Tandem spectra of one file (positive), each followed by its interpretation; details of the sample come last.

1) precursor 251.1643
85.0648 28 C5H9O+
95.0491 22 C6H7O+
95.0854 18 C7H11+
107.0855 20 C8H11+
109.1012 100 C8H13+
151.1116 25 C10H15O+
175.1117 20 C12H15O+ (C3H8O2 lost)
191.1065 25 C12H15O2+ (C3H8O lost)
191.1428 23 C13H19O+ (C2H4O2 lost)
193.1222 36 C12H17O2+ (C3H6O lost)
205.1222 27 C13H17O2+ (C2H6O lost)
233.1173 44
233.1538 59 C15H21O2+ (H2O lost)
251.1643 62 C15H23O3+ (precursor)
Interpretation: Composition C15H23O3+; not identified further. (p = 1.00). It comes off at 496 s.

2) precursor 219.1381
121.0647 5 C8H9O+ (C6H10O lost)
121.1011 8
131.0854 6 C10H11+ (C4H8O2 lost)
135.0803 5
145.1011 6 C11H13+ (C3H6O2 lost)
149.0597 100 C9H9O2+ (C5H10 lost)
159.1168 10 C12H15+ (C2H4O2 lost)
161.0959 5 C11H13O+ (C3H6O lost)
163.0752 14 C10H11O2+ (C4H8 lost)
173.1324 9 C13H17+ (CH2O2 lost)
177.1272 6 C12H17O+ (C2H2O lost)
183.1166 5 C14H15+ (2 H2O lost)
201.1271 13 C14H17O+ (H2O lost)
219.1377 75 C14H19O2+ (precursor)
Interpretation: Composition C14H19O2+; not identified further. (p = 1.00). It comes off at 508 s.

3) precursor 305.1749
81.0700 28 C6H9+
95.0855 34 C7H11+
107.0855 34 C8H11+
109.0648 27 C7H9O+
109.1012 30 C8H13+
119.0855 25 C9H11+
121.1011 32
163.0753 26 C10H11O2+
205.1224 32 C13H17O2+
213.0909 35
245.1535 34 C16H21O2+ (C2H4O2 lost)
259.1695 26 C17H23O2+ (CH2O2 lost)
287.1642 82 C18H23O3+ (H2O lost)
305.1746 100 C18H25O4+ (precursor)
Interpretation: Composition C18H25O4+; not identified further. (p = 1.00). It comes off at 508 s.

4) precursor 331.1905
81.0700 25 C6H9+
85.0285 71 C4H5O2+
86.0318 20
95.0855 27 C7H11+
107.0854 24 C8H11+
109.1011 28 C8H13+
123.1166 20 C9H15+
175.0388 21 C10H7O3+
189.0543 24 C11H9O3+
267.1740 48 C19H23O+ (CH2O2 + H2O lost)
285.1848 35 C19H25O2+ (CH2O2 lost)
295.1689 23 C20H23O2+ (2 H2O lost)
313.1796 55 C20H25O3+ (H2O lost)
331.1894 100 C20H27O4+ (precursor)
Interpretation: Composition C20H27O4+; not identified further. (p = 0.99). It comes off at 510 s.

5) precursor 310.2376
81.0700 20 C6H9+
85.0649 26 C5H9O+
93.0699 17 C7H9+
95.0855 27 C7H11+
113.0960 23 C7H13O+
116.0705 46
175.1116 27
208.1331 39 C12H18NO2+
219.1379 46
226.1436 16 C12H20NO3+ (C6H12 lost)
237.1484 30 C14H21O3+ (C4H11N lost)
275.2004 49 C18H27O2+ (H2O + NH3 lost)
292.1907 74
293.2106 100 C18H29O3+ (NH3 lost)
Interpretation: Composition C18H32NO3+; not identified further. (p = 0.97). It comes off at 514 s.

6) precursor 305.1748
81.0700 32 C6H9+
93.0698 30 C7H9+
95.0854 36 C7H11+
105.0698 25 C8H9+
107.0854 34 C8H11+
109.0647 26 C7H9O+
109.1011 30 C8H13+
119.0854 26 C9H11+
121.1010 36
145.1010 25 C11H13+
205.1220 43 C13H17O2+
245.1537 27 C16H21O2+ (C2H4O2 lost)
287.1640 73 C18H23O3+ (H2O lost)
305.1740 100 C18H25O4+ (precursor)
Interpretation: Composition C18H25O4+; not identified further. (p = 0.99). It comes off at 502 s.
Ranked candidates for C18H24O4 [M+H]+: C=C1CCC(C2CC(=O)OC2=O)C(=O)CCC2C1CC2(C)C: 15%; something else: 85%

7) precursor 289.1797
85.0285 34 C4H5O2+
95.0855 23 C7H11+
109.0648 15 C7H9O+
133.1010 27
145.1010 17 C11H13+
151.0753 71 C9H11O2+
159.0916 39
160.0756 49
177.1021 27
187.1480 16 C14H19+
191.1063 17 C12H15O2+ (C6H10O lost)
213.1270 16 C15H17O+ (C3H8O2 lost)
271.1687 100 C18H23O2+ (H2O lost)
289.1794 50 C18H25O3+ (precursor)
Interpretation: Composition C18H25O3+; not identified further. (p = 0.99). It comes off at 500 s.

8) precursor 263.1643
105.0698 12 C8H9+
109.0283 12 C6H5O2+
119.0855 15 C9H11+
133.1010 17
145.1010 12 C11H13+
159.1167 13 C12H15+
161.0959 24 C11H13O+
177.1272 46 C12H17O+ (C4H6O2 lost)
185.1322 12 C14H17+ (C2H6O3 lost)
203.1429 13 C14H19O+ (C2H4O2 lost)
205.1221 14 C13H17O2+ (C3H6O lost)
217.1223 15 C14H17O2+ (C2H6O lost)
245.1535 20 C16H21O2+ (H2O lost)
263.1639 100 C16H23O3+ (precursor)
Interpretation: Composition C16H23O3+; not identified further. (p = 1.00). It comes off at 516 s.

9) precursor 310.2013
81.0700 8 C6H9+
93.0699 17 C7H9+
95.0854 8 C7H11+
107.0855 8 C8H11+
114.0549 8 C5H8NO2+
116.0705 100 C5H10NO2+
132.0654 11 C5H10NO3+
135.1167 10 C10H15+
149.1325 5 C11H17+
177.1273 11 C12H17O+
264.1958 6 C16H26NO2+ (CH2O2 lost)
292.1338 9
292.1904 14 C17H26NO3+ (H2O lost)
310.2025 14 C17H28NO4+ (precursor)
Interpretation: Composition C17H28NO4+; not identified further. (p = 1.00). It comes off at 509 s.

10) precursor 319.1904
81.0700 37 C6H9+
93.0698 40 C7H9+
95.0855 47 C7H11+
107.0854 53 C8H11+
109.0648 60 C7H9O+
109.1011 52 C8H13+
119.0854 41 C9H11+
121.1011 42
133.1010 38
145.1011 35 C11H13+
273.1848 31 C18H25O2+ (CH2O2 lost)
301.1797 68 C19H25O3+ (H2O lost)
301.2163 42
319.1897 100 C19H27O4+ (precursor)
Interpretation: Composition C19H27O4+; not identified further. (p = 0.99). It comes off at 501 s.

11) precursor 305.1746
81.0699 33 C6H9+
93.0698 30 C7H9+
95.0854 39 C7H11+
107.0854 49 C8H11+
109.1011 29 C8H13+
119.0854 37 C9H11+
121.1010 31
133.1011 34
145.1010 35 C11H13+
159.1167 30 C12H15+
245.1535 31 C16H21O2+ (C2H4O2 lost)
259.1693 34 C17H23O2+ (CH2O2 lost)
287.1640 80 C18H23O3+ (H2O lost)
305.1741 100 C18H25O4+ (precursor)
Interpretation: Composition C18H25O4+; not identified further. (p = 1.00). It comes off at 514 s.

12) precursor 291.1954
95.0855 17 C7H11+
99.0440 17 C5H7O2+
107.0855 18 C8H11+
109.0647 15 C7H9O+
111.0803 36 C7H11O+
123.0803 18
135.0803 17
145.1011 16 C11H13+
151.0753 100 C9H11O2+
189.1272 36 C13H17O+
197.1169 15 C11H17O3+ (C7H10 lost)
207.1378 77 C13H19O2+ (C5H8O lost)
273.1849 28 C18H25O2+ (H2O lost)
291.1953 51 C18H27O3+ (precursor)
Interpretation: Composition C18H27O3+; not identified further. (p = 0.99). It comes off at 505 s.

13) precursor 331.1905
95.0854 19 C7H11+
107.0855 22 C8H11+
109.1011 20 C8H13+
119.0854 17 C9H11+
135.0803 19
145.1010 16 C11H13+
161.0959 17 C11H13O+
271.1692 18 C18H23O2+ (C2H4O2 lost)
285.1850 22 C19H25O2+ (CH2O2 lost)
295.1327 18
295.1693 17 C20H23O2+ (2 H2O lost)
313.1435 25
313.1798 42 C20H25O3+ (H2O lost)
331.1896 100 C20H27O4+ (precursor)
Interpretation: Composition C20H27O4+; not identified further. (p = 1.00). It comes off at 496 s.

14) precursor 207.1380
81.0700 4 C6H9+
105.0698 6 C8H9+
119.0855 11 C9H11+ (C4H8O2 lost)
121.1011 5
133.1011 4
137.0596 12 C8H9O2+ (C5H10 lost)
147.1167 18 C11H15+ (C2H4O2 lost)
149.0960 4 C10H13O+ (C3H6O lost)
151.0753 6 C9H11O2+ (C4H8 lost)
161.1324 6 C12H17+ (CH2O2 lost)
165.1273 5 C11H17O+ (C2H2O lost)
171.1167 7 C13H15+ (2 H2O lost)
189.1272 9 C13H17O+ (H2O lost)
207.1378 100 C13H19O2+ (precursor)
Interpretation: Composition C13H19O2+; not identified further. (p = 1.00). It comes off at 517 s.

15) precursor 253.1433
85.0284 79 C4H5O2+
119.0854 35 C9H11+
127.0388 42 C6H7O3+
135.0802 50
147.0803 37 C10H11O+
151.0752 49 C9H11O2+
161.0960 44 C11H13O+ (C3H8O3 lost)
165.0908 34 C10H13O2+ (C4H8O2 lost)
179.1064 50 C11H15O2+ (C3H6O2 lost)
193.1221 43 C12H17O2+ (C2H4O2 lost)
207.1378 38 C13H19O2+ (CH2O2 lost)
211.1324 49 C12H19O3+ (C2H2O lost)
235.1327 80 C14H19O3+ (H2O lost)
253.1429 100 C14H21O4+ (precursor)
Interpretation: Level 4: C14H21O4+. It comes off at 498 s.

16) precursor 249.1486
95.0855 18 C7H11+
105.0698 20 C8H9+
107.0855 20 C8H11+
119.0855 25 C9H11+
121.1010 18
133.1010 19
145.1011 24 C11H13+
147.1167 19 C11H15+
171.1169 18 C13H15+ (C2H6O3 lost)
185.1325 19 C14H17+ (CH2O2 + H2O lost)
189.1272 32 C13H17O+ (C2H4O2 lost)
203.1430 35 C14H19O+ (CH2O2 lost)
231.1379 64 C15H19O2+ (H2O lost)
249.1483 100 C15H21O3+ (precursor)
Interpretation: Composition C15H21O3+; not identified further. Likely class: Prenol lipids. (p = 1.00). It comes off at 516 s.

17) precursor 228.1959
81.0700 40 C6H9+
83.0856 38 C6H11+
93.0698 13 C7H9+
95.0854 100 C7H11+
97.1011 28 C7H13+
109.1011 62 C8H13+
111.0803 11 C7H11O+
119.0854 19 C9H11+
133.1010 23
147.1166 12 C11H15+ (C2H11NO2 lost)
151.1480 11 C11H19+ (C2H7NO2 lost)
175.1480 69 C13H19+ (2 H2O + NH3 lost)
193.1585 29 C13H21O+ (H2O + NH3 lost)
228.1957 12 C13H26NO2+ (precursor)
Interpretation: Composition C13H26NO2+; not identified further. (p = 1.00). It comes off at 497 s.

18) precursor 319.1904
81.0700 36 C6H9+
93.0698 37 C7H9+
95.0854 54 C7H11+
107.0854 61 C8H11+
109.1011 40 C8H13+
119.0854 39 C9H11+
121.1010 38
133.1010 39
145.1010 37 C11H13+
173.1324 39 C13H17+
179.0702 34 C10H11O3+
301.1799 60 C19H25O3+ (H2O lost)
301.2160 42
319.1897 100 C19H27O4+ (precursor)
Interpretation: Composition C19H27O4+; not identified further. (p = 1.00). It comes off at 511 s.

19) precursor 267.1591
81.0700 32 C6H9+
95.0854 31 C7H11+
103.0389 30 C4H7O3+
107.0855 39 C8H11+
109.1011 47 C8H13+
119.0855 35 C9H11+
121.1011 29
133.1010 29
147.1166 31 C11H15+
165.1273 100 C11H17O+
193.0858 30 C11H13O3+ (C4H10O lost)
226.2529 40
249.1477 79 C15H21O3+ (H2O lost)
267.1583 87 C15H23O4+ (precursor)
Interpretation: Composition C15H23O4+; not identified further. (p = 1.00). It comes off at 515 s.

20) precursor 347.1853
81.0700 32 C6H9+
93.0699 21 C7H9+
95.0855 27 C7H11+
107.0854 27 C8H11+
109.0648 20 C7H9O+
109.1011 22 C8H13+
119.0854 21 C9H11+
121.1010 20
133.1010 19
155.1429 48 C10H19O+
283.1691 24 C19H23O2+ (CH2O2 + H2O lost)
301.1801 27 C19H25O3+ (CH2O2 lost)
329.1746 46 C20H25O4+ (H2O lost)
347.1840 100 C20H27O5+ (precursor)
Interpretation: Composition C20H27O5+; not identified further. (p = 0.99). It comes off at 501 s.

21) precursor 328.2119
81.0700 6 C6H9+
93.0699 4 C7H9+
95.0855 6 C7H11+
107.0491 5 C7H7O+
107.0856 3
114.0549 14 C5H8NO2+
116.0705 100 C5H10NO2+
149.1325 6 C11H17+
165.1273 5 C11H17O+
177.1273 6 C12H17O+
282.2063 19 C16H28NO3+ (CH2O2 lost)
292.1910 6 C17H26NO3+ (2 H2O lost)
310.2016 9 C17H28NO4+ (H2O lost)
328.2121 34 C17H30NO5+ (precursor)
Interpretation: Composition C17H30NO5+; not identified further. (p = 1.00). It comes off at 506 s.

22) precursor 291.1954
95.0855 38 C7H11+
99.0440 79 C5H7O2+
107.0855 41 C8H11+
109.0647 54 C7H9O+
111.0804 39 C7H11O+
121.1011 41
135.0803 77
151.0753 79 C9H11O2+
189.1273 52 C13H17O+
207.1378 57 C13H19O2+ (C5H8O lost)
215.1429 37 C15H19O+ (C3H8O2 lost)
233.1535 37 C15H21O2+ (C3H6O lost)
273.1848 72 C18H25O2+ (H2O lost)
291.1952 100 C18H27O3+ (precursor)
Interpretation: Composition C18H27O3+; not identified further. (p = 1.00). It comes off at 519 s.

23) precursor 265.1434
107.0854 22 C8H11+
121.1010 24
145.1010 28 C11H13+
149.0960 29 C10H13O+
173.1323 24 C13H17+ (C2H4O4 lost)
191.1064 41 C12H15O2+ (C3H6O2 lost)
205.1225 30 C13H17O2+ (C2H4O2 lost)
205.1585 78
207.1013 22 C12H15O3+ (C3H6O lost)
219.1379 43 C14H19O2+ (CH2O2 lost)
233.1171 100 C14H17O3+ (CH4O lost)
247.1328 21 C15H19O3+ (H2O lost)
247.1691 21
265.1433 74 C15H21O4+ (precursor)
Interpretation: Composition C15H21O4+; not identified further. (p = 1.00). It comes off at 501 s.

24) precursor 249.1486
95.0491 27 C6H7O+
99.0440 29 C5H7O2+
105.0698 17 C8H9+
107.0855 19 C8H11+
119.0855 24 C9H11+
133.1010 17
145.1010 25 C11H13+
147.1166 18 C11H15+
171.1167 16 C13H15+ (C2H6O3 lost)
173.0961 17 C12H13O+ (C3H8O2 lost)
189.1272 29 C13H17O+ (C2H4O2 lost)
203.1428 35 C14H19O+ (CH2O2 lost)
231.1379 41 C15H19O2+ (H2O lost)
249.1480 100 C15H21O3+ (precursor)
Interpretation: C15H21O3+; most likely C15H20O3 as [M+H]+. No structure assigned. (p = 0.81). It comes off at 502 s.

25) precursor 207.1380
85.0284 13 C4H5O2+
107.0855 8 C8H11+
109.0647 11 C7H9O+ (C6H10O lost)
109.1011 14 C8H13+ (C5H6O2 lost)
119.0854 10 C9H11+ (C4H8O2 lost)
123.0803 8
123.1167 14 C9H15+ (C4H4O2 lost)
137.0596 22 C8H9O2+ (C5H10 lost)
147.1167 15 C11H15+ (C2H4O2 lost)
149.0960 14 C10H13O+ (C3H6O lost)
151.0753 18 C9H11O2+ (C4H8 lost)
165.1273 10 C11H17O+ (C2H2O lost)
189.1272 13 C13H17O+ (H2O lost)
207.1378 100 C13H19O2+ (precursor)
Interpretation: Composition C13H19O2+; not identified further. (p = 1.00). It comes off at 507 s.

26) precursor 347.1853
81.0700 28 C6H9+
95.0855 28 C7H11+
107.0854 26 C8H11+
109.1012 30 C8H13+
115.0752 23 C6H11O2+
119.0854 23 C9H11+
133.1011 33
159.1168 21 C12H15+
255.1744 48 C18H23O+ (C2H4O4 lost)
283.1691 24 C19H23O2+ (CH2O2 + H2O lost)
301.1797 57 C19H25O3+ (CH2O2 lost)
311.1640 22 C20H23O3+ (2 H2O lost)
329.1745 50 C20H25O4+ (H2O lost)
347.1844 100 C20H27O5+ (precursor)
Interpretation: Composition C20H27O5+; not identified further. (p = 1.00). It comes off at 506 s.

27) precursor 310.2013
81.0700 8 C6H9+
93.0699 15 C7H9+
95.0855 6 C7H11+
107.0855 7 C8H11+
114.0549 8 C5H8NO2+
116.0705 100 C5H10NO2+
132.0654 7 C5H10NO3+
135.1167 10 C10H15+
149.1325 5 C11H17+
159.1168 6 C12H15+
177.1273 10 C12H17O+
264.1957 6 C16H26NO2+ (CH2O2 lost)
292.1911 13 C17H26NO3+ (H2O lost)
310.2026 14 C17H28NO4+ (precursor)
Interpretation: Composition C17H28NO4+; not identified further. (p = 1.00). It comes off at 503 s.

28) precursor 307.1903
95.0855 38 C7H11+
99.0440 34 C5H7O2+
107.0854 58 C8H11+
109.0647 40 C7H9O+
109.1011 39 C8H13+
119.0854 35 C9H11+
121.1010 34
125.0960 34 C8H13O+
133.1009 33
205.1223 46 C13H17O2+
239.0549 61
271.1691 46 C18H23O2+ (2 H2O lost)
289.1790 100 C18H25O3+ (H2O lost)
307.1895 96 C18H27O4+ (precursor)
Interpretation: Composition C18H27O4+; not identified further. (p = 0.99). It comes off at 514 s.

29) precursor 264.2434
84.0808 1
86.0964 1
111.0915 1
128.1180 31 C6H14N3+
154.1591 1
196.1806 38 C11H22N3+ (C5H8 lost)
264.2432 100 C16H30N3+ (precursor)
Interpretation: Composition C16H30N3+; not identified further. (p = 0.98). It comes off at 521 s.

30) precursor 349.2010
81.0700 34 C6H9+
93.0699 32 C7H9+
95.0854 40 C7H11+
107.0854 46 C8H11+
109.0648 33 C7H9O+
109.1011 52 C8H13+
119.0854 42 C9H11+
121.1010 34
133.1010 36
145.1011 37 C11H13+
285.1846 50 C19H25O2+ (CH2O2 + H2O lost)
313.1797 49 C20H25O3+ (2 H2O lost)
331.1909 78 C20H27O4+ (H2O lost)
349.2005 100 C20H29O5+ (precursor)
Interpretation: C20H29O5+; most likely C20H28O5 as [M+H]+. No structure assigned. (p = 0.87). It comes off at 513 s.

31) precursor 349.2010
95.0854 21 C7H11+
107.0854 35 C8H11+
109.1011 27 C8H13+
119.0855 21 C9H11+
121.1010 24
133.1010 21
135.0803 21
145.1009 21 C11H13+
159.1167 23 C12H15+
285.1845 100 C19H25O2+ (CH2O2 + H2O lost)
303.1949 73 C19H27O3+ (CH2O2 lost)
313.1793 30 C20H25O3+ (2 H2O lost)
331.1902 93 C20H27O4+ (H2O lost)
349.2004 70 C20H29O5+ (precursor)
Interpretation: C20H29O5+; most likely C20H28O5 as [M+H]+. No structure assigned. (p = 0.83). It comes off at 504 s.

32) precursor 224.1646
107.0854 2
124.0757 1
136.0754 2
138.0912 2
148.0754 1
150.0911 3
152.1069 4 C9H14NO+ (C4H8O lost)
163.0991 4
164.1068 24 C10H14NO+ (C3H8O lost)
178.1222 5 C11H16NO+ (C2H6O lost)
178.1582 2
180.1382 2
206.1538 76 C13H20NO+ (H2O lost)
224.1644 100 C13H22NO2+ (precursor)
Interpretation: C13H22NO2+; most likely C13H21NO2 as [M+H]+. No structure assigned. (p = 0.86). It comes off at 495 s.

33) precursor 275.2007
95.0855 44 C7H11+
97.0648 35 C6H9O+
99.0440 61 C5H7O2+
105.0698 36 C8H9+
109.0647 31 C7H9O+
119.0854 45 C9H11+
133.1010 39
147.1167 75 C11H15+
155.1065 100 C9H15O2+
159.1167 29 C12H15+
199.1479 53 C15H19+ (C3H8O2 lost)
257.1535 33
257.1897 29 C18H25O+ (H2O lost)
275.2002 60 C18H27O2+ (precursor)
Interpretation: Composition C18H27O2+; not identified further. (p = 1.00). It comes off at 507 s.

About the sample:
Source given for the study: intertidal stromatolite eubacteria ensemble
Mass spectrometer: Q Exactive
This injection: method: C18 reverse phase, positive ESI, Q Exactive; setting: stromatolite barrage pool; site: S6; extract: methanol (100%); material: pool water (dissolved organic matter)
Data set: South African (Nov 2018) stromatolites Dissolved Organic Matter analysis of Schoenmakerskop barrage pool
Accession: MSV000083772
